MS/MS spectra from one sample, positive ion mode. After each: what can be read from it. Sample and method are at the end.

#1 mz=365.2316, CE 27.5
365.2310 999 precursor
291.1954 765 C18H27O3+ (C3H6O2 lost)
69.0707 343 C5H9+
67.0551 265 C5H7+
223.1328 252 C13H19O3+ (C8H14O2 lost)
79.0550 203 C6H7+
55.0551 199 C4H7+
81.0706 173 C6H9+
97.1017 147 C7H13+
93.0704 140 C7H9+
97.0290 135 C5H5O2+
273.1853 124 C18H25O2+ (C3H8O3 lost)
107.0860 118 C8H11+
69.0342 110 C4H5O+
91.0548 107 C7H7+
105.0702 91 C8H9+
109.1015 84 C8H13+
95.0861 81 C7H11+
119.0858 81 C9H11+
57.0344 76 C3H5O+
83.0862 76 C6H11+
125.0962 74 C8H13O+
189.1124 69 C9H17O4+ (C12H16O lost)
55.0186 59 C3H3O+
95.0497 56 C6H7O+
292.1986 54
107.0494 52 C7H7O+
131.0856 49 C10H11+
Identity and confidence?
Ion formula C21H33O5+; adduct and structure open. Confidence 0.99.

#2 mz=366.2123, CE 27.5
71.0499 999 C4H7O+
81.0705 685 C6H9+
85.0290 649 C4H5O2+
145.0495 414 C6H9O4+
99.0808 279 C6H11O+
127.0390 224 C6H7O3+
163.0602 194 C6H11O5+
93.0704 153 C7H9+
107.0860 147 C8H11+
69.0342 145 C4H5O+
97.0290 145 C5H5O2+
151.1115 140 C10H15O+
123.1172 114 C9H15+
61.0293 100 C2H5O2+
133.1014 99 C10H13+
69.0707 95 C5H9+
83.0499 92 C5H7O+
109.1017 84 C8H13+
79.0549 77 C6H7+
169.1227 74 C10H17O2+ (C6H15NO6 lost)
81.0341 71 C5H5O+
95.0861 69 C7H11+
67.0550 62 C5H7+
105.0702 62 C8H9+
243.1223 61
123.0806 57 C8H11O+
95.0498 55 C6H7O+
233.1018 55 C10H17O6+ (C6H15NO2 lost)
Annotation?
Likely formula C16H28O8 ([M+NH4]+, ion C16H32NO8+). Confidence 0.95.

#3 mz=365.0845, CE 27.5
203.0315 999 C9H8NaO4+ (C6H10O5 lost)
365.0840 374 precursor
185.0420 59 C6H10NaO5+ (C9H8O4 lost)
81.0706 50 C6H9+
169.1225 48
204.0348 33
107.0859 32 C8H11+
153.0543 27
105.0704 24
79.0548 21 C6H7+
167.1068 20
171.0055 19
85.0289 18 C4H5O2+
119.0857 17
133.1012 16
121.1014 15
180.1102 15
71.0497 14
93.0704 14 C7H9+
134.1046 14
168.1099 13
67.0550 11 C5H7+
69.0707 10
179.1069 10
What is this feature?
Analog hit: 3-[4-methoxy-2-[(2S,3R,4S,5S,6R)-3,4,5-trihydroxy-6-(hydroxymethyl)oxan-2-yl]oxyphenyl]propanoic acid | COc1ccc(CCC(=O)O)c(OC2OC(CO)C(O)C(O)C2O)c1 | [M+Na]+ | delta -16.0313 | -CH4. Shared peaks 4, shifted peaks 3. Ion C15H18NaO9+, neutral C15H18O9. The formula is firmer than the structure.

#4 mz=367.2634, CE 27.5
105.0703 999 C8H9+
93.0705 901 C7H9+
119.0858 898 C9H11+
91.0548 650 C7H7+
133.1013 645 C10H13+
107.0859 623 C8H11+
131.0856 589 C10H11+
145.1012 588 C11H13+
95.0860 565 C7H11+
81.0705 507 C6H9+
157.1012 491 C12H13+
67.0550 486 C5H7+
121.1015 469 C9H13+
95.0497 443 C6H7O+
143.0857 412 C11H11+
109.1016 399 C8H13+
161.0964 369 C11H13O+
159.1170 362 C12H15+
79.0549 335 C6H7+
171.1168 263 C13H15+ (C12H20O2 lost)
117.0702 261 C9H9+
173.1327 261 C13H17+ (C12H18O2 lost)
135.1169 249 C10H15+
129.0700 233 C10H9+
142.0780 232 C11H10+•
147.1167 227 C11H15+
55.0551 208 C4H7+
69.0706 205 C5H9+
What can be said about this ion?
Ion formula C25H35O2+; adduct and structure open. Class: Prenol lipids. Confidence 0.99.
Ranked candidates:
  CC(C=O)=CC=CC=C(C)C=CC=C(C)C=CC1C(C)=CC(O)CC1(C)C as [M+H]+: 0.19
  CC(C=O)=CC=CC=C(C)C=CC=C(C)C=CC1(O)C(C)(C)CCCC1(C)O as [M+H-H2O]+: 0.08
  something else: 0.73

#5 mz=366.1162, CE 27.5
366.1158 999 precursor
204.0633 188 C9H11NNaO3+ (C6H10O5 lost)
127.0389 31 C6H7O3+
205.0472 28 C9H10NaO4+ (C6H11NO4 lost)
185.0418 23 C6H10NaO5+ (C9H11NO3 lost)
109.0285 14 C6H5O2+
204.1599 14
85.0291 12 C4H5O2+
186.1487 11
81.0707 10 C6H9+
97.0285 10 C5H5O2+
203.0525 10 C6H12NaO6+ (C9H9NO2 lost)
313.0902 10 C12H18NaO8+ (C3H3N lost)
123.1172 9 C9H15+
140.1430 9 C9H18N+
187.0599 9 C8H11O5+ (C7H10NNaO3 lost)
205.0653 9
81.0341 7
187.0373 6
69.0343 5
107.0866 5
138.1820 5
141.0550 5
322.6541 5
353.9610 5
Annotation?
Likely formula C15H21NO8 ([M+Na]+, ion C15H21NNaO8+). Confidence 0.97.
Ranked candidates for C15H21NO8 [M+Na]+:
  COC1C=CC(=CC#N)C(OC2OC(CO)C(O)C(O)C2O)C1O: 0.31
  beta-Glucopyranosyl-O-tyrosine, NC(Cc1ccc(OC2OC(CO)C(O)C(O)C2O)cc1)C(=O)O: 0.06
  something else: 0.63

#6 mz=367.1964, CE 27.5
187.1330 999 C10H19O3+ (C6H12O6 lost)
81.0706 864 C6H9+
169.1225 369 C10H17O2+ (C6H14O7 lost)
151.1118 341 C10H15O+
71.0499 309 C4H7O+
123.1170 278 C9H15+
157.1222 195 C9H17O2+
109.1015 188 C8H13+
107.0858 177 C8H11+
69.0707 153 C5H9+
85.0291 148 C4H5O2+
139.1117 126 C9H15O+
205.1438 116 C10H21O4+ (C6H10O5 lost)
79.0548 100 C6H7+
93.0704 83 C7H9+
97.0651 80 C6H9O+
153.1271 76 C10H17O+
111.1171 64 C8H15+
133.1009 54 C10H13+
111.0808 51 C7H11O+
188.1364 51
83.0497 48 C5H7O+
55.0550 47 C4H7+
69.0342 44 C4H5O+
99.0809 44 C6H11O+
67.0550 43 C5H7+
95.0860 43 C7H11+
109.0648 32
Annotation?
Likely formula C16H30O9 ([M+H]+, ion C16H31O9+). Confidence 0.94.

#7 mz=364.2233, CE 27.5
177.0547 999 C10H9O3+ (C9H21N3O lost)
364.2229 793 precursor
145.0285 574 C9H5O2+
234.1125 520 C13H16NO3+ (C6H14N2O lost)
188.1758 210 C9H22N3O+ (C10H8O3 lost)
347.1964 180 C19H27N2O4+ (NH3 lost)
117.0338 150 C8H5O+
114.0917 123 C6H12NO+
171.1492 80 C9H19N2O+ (C10H11NO3 lost)
149.0598 47 C9H9O2+
178.0580 46
60.0453 39
72.0815 37 C4H10N+
89.0390 32 C7H5+
112.1124 30
235.1153 29
146.0318 23
72.0452 21
346.2588 21
58.0658 17
155.1181 15
70.0418 14
143.1181 14
84.0815 12
131.1182 12
213.1601 11 C11H21N2O2+ (C8H9NO2 lost)
348.2009 11
135.0442 10 C8H7O2+
Identity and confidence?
Level 3: related to the [M+H]+ ion of Feruloylputrescine, COc1cc(C=CC(=O)NCCCCN)ccc1O, with +C5H9NO (+99.0684 Da). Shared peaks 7, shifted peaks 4. Likely C19H29N3O4, observed as [M+H]+. The formula is firmer than the structure.

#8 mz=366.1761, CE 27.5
85.0291 999 C4H5O2+
127.0392 642 C6H7O3+
105.0187 639 C3H5O4+
87.0083 404 C3H3O3+
145.0496 369 C6H9O4+
97.0289 316 C5H5O2+
69.0343 312 C4H5O+
109.0288 237 C6H5O2+
81.0342 236 C5H5O+
231.0501 202
136.0618 142
99.0446 114 C5H7O2+
159.0287 112 C6H7O5+
249.0607 80 C9H13O8+ (C6H15NO lost)
55.0187 79 C3H3O+
73.0292 67 C3H5O2+
61.0293 57 C2H5O2+
57.0345 55 C3H5O+
53.0395 54 C4H5+
295.1177 49 C15H19O6+ (H9NO3 lost)
71.0499 43 C4H7O+
209.1174 43 C12H17O3+ (C3H11NO6 lost)
129.0185 35
189.0398 35
108.0447 28
117.0187 25
55.0551 24
147.0443 24
What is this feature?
Likely formula C15H24O9 ([M+NH4]+, ion C15H28NO9+). Confidence 1.00.
Ranked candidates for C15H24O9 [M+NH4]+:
  CCC=CCCOC1OC(COC(=O)CC(=O)O)C(O)C(O)C1O: 0.43
  something else: 0.57

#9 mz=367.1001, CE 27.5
367.0999 999 precursor
205.0472 130 C9H10NaO4+ (C6H10O5 lost)
187.0367 52 C9H8NaO3+ (C6H12O6 lost)
69.8846 16
203.0521 13 C6H12NaO6+ (C9H8O3 lost)
185.0422 10 C6H10NaO5+ (C9H10O4 lost)
196.0470 5
249.7492 5
Identity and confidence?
Ion formula C15H20NaO9+; adduct and structure open. Confidence 1.00.

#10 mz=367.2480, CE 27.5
293.2109 999 C18H29O3+ (C3H6O2 lost)
367.2478 374 precursor
71.0863 259 C5H11+
69.0707 213 C5H9+
99.0809 191 C6H11O+
55.0551 154 C4H7+
67.0550 153 C5H7+
81.0706 140 C6H9+
79.0549 124 C6H7+
93.0704 87 C7H9+
97.1016 82 C7H13+
275.2008 74 C18H27O2+ (C3H8O3 lost)
107.0859 73 C8H11+
95.0860 68 C7H11+
91.0547 66 C7H7+
57.0344 65 C3H5O+
294.2149 64
125.0962 60 C8H13O+
109.1015 53 C8H13+
189.1120 52 C9H17O4+ (C12H18O lost)
83.0862 47 C6H11+
83.0498 39
55.0187 38
95.0496 36
121.1014 35
105.0703 33
167.1066 33
69.0341 28
What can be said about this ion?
Ion formula C21H35O5+; adduct and structure open. Confidence 0.96.

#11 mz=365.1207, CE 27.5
365.1206 999 precursor
203.0679 20 C10H12NaO3+ (C6H10O5 lost)
169.1215 16 C10H17O2+ (C6H5NaO6 lost)
71.0499 14 C4H7O+
177.0547 11 C10H9O3+ (C6H13NaO5 lost)
185.0424 10 C6H10NaO5+ (C10H12O3 lost)
60.0450 8
178.0577 8
121.1017 7 C9H13+
145.0284 7 C9H5O2+
151.1116 7 C10H15O+
85.0289 6 C4H5O2+
107.0861 6 C8H11+
81.0705 5 C6H9+
97.0650 5 C6H9O+
105.0707 5 C8H9+
146.0313 5
What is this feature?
Ion formula C16H22NaO8+; adduct and structure open. Confidence 0.90.
Ranked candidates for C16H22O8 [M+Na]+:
  Sphalleroside A, C=CCc1cc(O)c(OC)c(OC2OC(CO)C(O)C(O)C2O)c1: 0.14
  Myzodendrone, CC(=O)CCc1ccc(O)c(OC2OC(CO)C(O)C(O)C2O)c1: 0.04
  something else: 0.82

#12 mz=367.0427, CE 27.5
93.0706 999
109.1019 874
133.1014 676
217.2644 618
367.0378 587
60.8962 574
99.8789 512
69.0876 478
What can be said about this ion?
Unknown.

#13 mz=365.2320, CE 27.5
365.2310 999 precursor
133.1013 781 C10H13+
81.0705 664 C6H9+
67.0550 632 C5H7+
91.0548 611 C7H7+
105.0703 514 C8H9+
93.0705 499 C7H9+
253.1436 462 C14H21O4+ (C7H12O lost)
79.0549 430 C6H7+
59.0500 402 C3H7O+
151.1118 363 C10H15O+
107.0859 355 C8H11+
109.1015 323 C8H13+
273.1844 287 C18H25O2+ (C3H8O3 lost)
95.0860 234 C7H11+
55.0551 223 C4H7+
347.2197 219
69.0707 211 C5H9+
291.1953 190 C18H27O3+ (C3H6O2 lost)
83.0499 189 C5H7O+
149.0961 188 C10H13O+
95.0497 187 C6H7O+
57.0343 176 C3H5O+
119.0860 155 C9H11+
131.0852 152 C10H11+
135.0805 149 C9H11O+
107.0496 139 C7H7O+
121.1015 134 C9H13+
Best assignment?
Ion formula C21H33O5+; adduct and structure open. Confidence 1.00.

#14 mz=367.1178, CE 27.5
367.1176 999 precursor
337.0707 195 C19H13O6+ (C2H6 lost)
305.0444 59
283.0964 35 C17H15O4+ (C4H4O2 lost)
293.0805 31 C18H13O4+ (C3H6O2 lost)
335.0910 28 C20H15O5+ (CH4O lost)
351.0876 26 C20H15O6+ (CH4 lost)
253.0517 20
265.0492 16 C16H9O4+ (C5H10O2 lost)
279.0659 15 C17H11O4+ (C4H8O2 lost)
293.0448 15 C17H9O5+ (C4H10O lost)
338.0746 14
292.0722 13
307.0957 11 C19H15O4+ (C2H4O2 lost)
319.0608 9 C19H11O5+ (C2H8O lost)
240.0787 8
268.0737 8
297.0752 8 C17H13O5+ (C4H6O lost)
265.0854 7
306.0496 7
325.0708 7
241.0503 6
267.0650 6
336.0974 6
70.8813 5
275.0716 5
295.0589 5
308.1054 5
Which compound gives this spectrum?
Ion formula C21H19O6+; adduct and structure open. Confidence 0.99.

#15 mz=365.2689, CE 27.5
137.0598 999 C8H9O2+
347.2580 295 C22H35O3+ (H2O lost)
71.0864 86 C5H11+
177.0911 59 C11H13O2+ (C11H24O2 lost)
163.0757 53 C10H11O2+
81.0705 45 C6H9+
67.0551 44 C5H7+
99.0810 40 C6H11O+
329.2478 40 C22H33O2+ (2 H2O lost)
138.0631 29
348.2631 29
109.1014 28
109.0650 27
91.0548 18
93.0704 14
79.0549 13
97.1015 13
55.0549 12
69.0706 12
83.0862 12
95.0861 11
125.0600 11
191.1065 11
69.9361 10
151.0754 10
Best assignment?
Ion formula C22H37O4+; adduct and structure open. Confidence 1.00.

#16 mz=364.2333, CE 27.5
149.1326 999 C11H17+
107.0860 420 C8H11+
121.1015 302 C9H13+
93.0705 277 C7H9+
123.1172 144 C9H15+
69.0707 141 C5H9+
167.1432 120 C11H19O+ (C6H15NO6 lost)
57.0707 107 C4H9+
85.0291 78 C4H5O2+
79.0549 66 C6H7+
91.0547 53 C7H7+
81.0705 51 C6H9+
150.1357 49
105.0703 48 C8H9+
167.1070 46 C10H15O2+ (C7H19NO5 lost)
109.1014 31
55.0550 29
97.0290 29
149.0961 25
69.0343 24
95.0859 22
139.1116 16
67.0550 14
81.0341 13
109.0653 13
119.0855 12
133.1011 12
94.0736 11
What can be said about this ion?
Likely formula C17H30O7 ([M+NH4]+, ion C17H34NO7+). Confidence 0.98.

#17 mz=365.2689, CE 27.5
137.0598 999 C8H9O2+
347.2581 493 C22H35O3+ (H2O lost)
71.0863 161 C5H11+
163.0754 122 C10H11O2+
177.0911 114 C11H13O2+ (C11H24O2 lost)
99.0809 76 C6H11O+
329.2473 56 C22H33O2+ (2 H2O lost)
67.0551 55 C5H7+
348.2617 53
107.0496 46 C7H7O+
81.0706 43 C6H9+
79.0550 36
138.0636 35
151.0757 27
109.0651 25
109.1015 24
189.0909 24
191.1073 24
125.0599 23
55.0551 18
95.0860 18
83.0861 17
175.0756 12
203.1070 12
217.1221 12
135.0554 11
57.0707 10
69.0705 10
Identity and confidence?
Ion formula C22H37O4+; adduct and structure open. Confidence 1.00.

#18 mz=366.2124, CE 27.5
169.1223 999 C10H17O2+ (C6H15NO6 lost)
109.1015 664 C8H13+
69.0707 397 C5H9+
127.1118 340 C8H15O+
123.1171 331 C9H15+
81.0705 298 C6H9+
151.1116 263 C10H15O+
85.0654 195 C5H9O+
95.0859 150 C7H11+
67.0550 142 C5H7+
85.0291 121 C4H5O2+
71.0499 95 C4H7O+
147.0444 95 C9H7O2+
117.0912 90 C6H13O2+
57.0707 85 C4H9+
107.0859 84 C8H11+
187.1329 80 C10H19O3+ (C6H13NO5 lost)
93.0704 69 C7H9+
97.0290 69 C5H5O2+
125.0964 61 C8H13O+
91.0547 58 C7H7+
133.1013 58 C10H13+
69.0342 49 C4H5O+
247.1341 45
170.1261 42
83.0859 41 C6H11+
119.0494 41 C8H7O+
348.1808 40
Which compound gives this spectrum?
Likely formula C16H28O8 ([M+NH4]+, ion C16H32NO8+). Confidence 0.98.

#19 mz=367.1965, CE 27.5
187.1330 999 C10H19O3+ (C6H12O6 lost)
81.0706 792 C6H9+
153.1273 493 C10H17O+
169.1223 383 C10H17O2+ (C6H14O7 lost)
71.0499 317 C4H7O+
151.1120 289 C10H15O+
123.1171 251 C9H15+
107.0860 211 C8H11+
157.1225 180 C9H17O2+
109.1015 173 C8H13+
85.0291 148 C4H5O2+
69.0707 145 C5H9+
93.0703 124 C7H9+
139.1116 113 C9H15O+
135.1171 108 C10H15+
111.1172 99 C8H15+
79.0549 97 C6H7+
188.1359 70
97.0654 63 C6H9O+
133.1013 61 C10H13+
83.0498 58 C5H7O+
205.1441 58 C10H21O4+ (C6H10O5 lost)
69.0343 55 C4H5O+
55.0552 54 C4H7+
67.0549 50 C5H7+
99.0808 48 C6H11O+
124.1205 48
59.0500 47 C3H7O+
Best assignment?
Likely formula C16H30O9 ([M+H]+, ion C16H31O9+). Confidence 0.95.

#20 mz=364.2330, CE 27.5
153.1274 999 C10H17O+
167.1432 904 C11H19O+ (C6H15NO6 lost)
149.1326 730 C11H17+
107.0860 358 C8H11+
93.0705 341 C7H9+
109.1015 320 C8H13+
85.0291 300 C4H5O2+
121.1015 271 C9H13+
69.0706 235 C5H9+
111.0808 216 C7H11O+
81.0706 205 C6H9+
97.0652 194 C6H9O+
83.0862 175 C6H11+
135.1168 161 C10H15+
95.0860 147 C7H11+
71.0499 131 C4H7O+
123.1170 111 C9H15+
163.0602 80 C6H11O5+
145.0498 74 C6H9O4+
67.0550 73 C5H7+
57.0707 71 C4H9+
79.0549 68 C6H7+
97.0290 68 C5H5O2+
55.0551 65 C4H7+
69.0343 64 C4H5O+
127.0390 53 C6H7O3+
91.0547 48 C7H7+
111.1174 46
Annotation?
Level 3: related to the [M+NH4]+ ion of 2-[(2E)-4-hydroxy-3,7-dimethylocta-2,6-dienoxy]-6-(hydroxymethyl)oxane-3,4,5-triol, CC(C)=CCC(O)C(C)=CCOC1OC(CO)C(O)C(O)C1O, with +CH2 (+14.0157 Da). (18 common, 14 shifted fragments) That gives C17H30O7 ([M+NH4]+). The scaffold is a hypothesis.

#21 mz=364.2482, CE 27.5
364.2484 999 precursor
189.0548 485 C11H9O3+ (C10H25NO lost)
207.0654 254 C11H11O4+ (C10H23N lost)
347.2211 186 C21H31O4+ (NH3 lost)
161.0600 112 C10H9O2+
177.0549 105 C10H9O3+ (C11H25NO lost)
57.0708 60 C4H9+
105.0340 55 C7H5O+
93.0342 52 C6H5O+
346.2372 48 C21H32NO3+ (H2O lost)
133.0649 40 C9H9O+
175.0392 39 C10H7O3+ (C11H27NO lost)
179.0706 37 C10H11O3+ (C11H23NO lost)
55.0552 35 C4H7+
319.2267 34 C20H31O3+ (CH3NO lost)
69.0707 32 C5H9+
211.0605 31
56.0504 28 C3H6N+
67.0550 28 C5H7+
105.0703 28 C8H9+
71.0864 27 C5H11+
206.0817 26 C11H12NO3+ (C10H22O lost)
95.0498 25 C6H7O+
83.0862 24 C6H11+
190.0580 22
206.0581 20
348.2263 20
79.0548 18
Best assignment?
Ion formula C21H34NO4+; adduct and structure open. Confidence 0.98.

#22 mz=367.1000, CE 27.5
367.0998 999 precursor
205.0470 110 C9H10NaO4+ (C6H10O5 lost)
187.0368 56 C9H8NaO3+ (C6H12O6 lost)
203.0526 13 C6H12NaO6+ (C9H8O3 lost)
Identity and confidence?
Ion formula C15H20NaO9+; adduct and structure open. Confidence 1.00.

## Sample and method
Study organism: Ardisia japonica
Instrument: Q Exactive
Project: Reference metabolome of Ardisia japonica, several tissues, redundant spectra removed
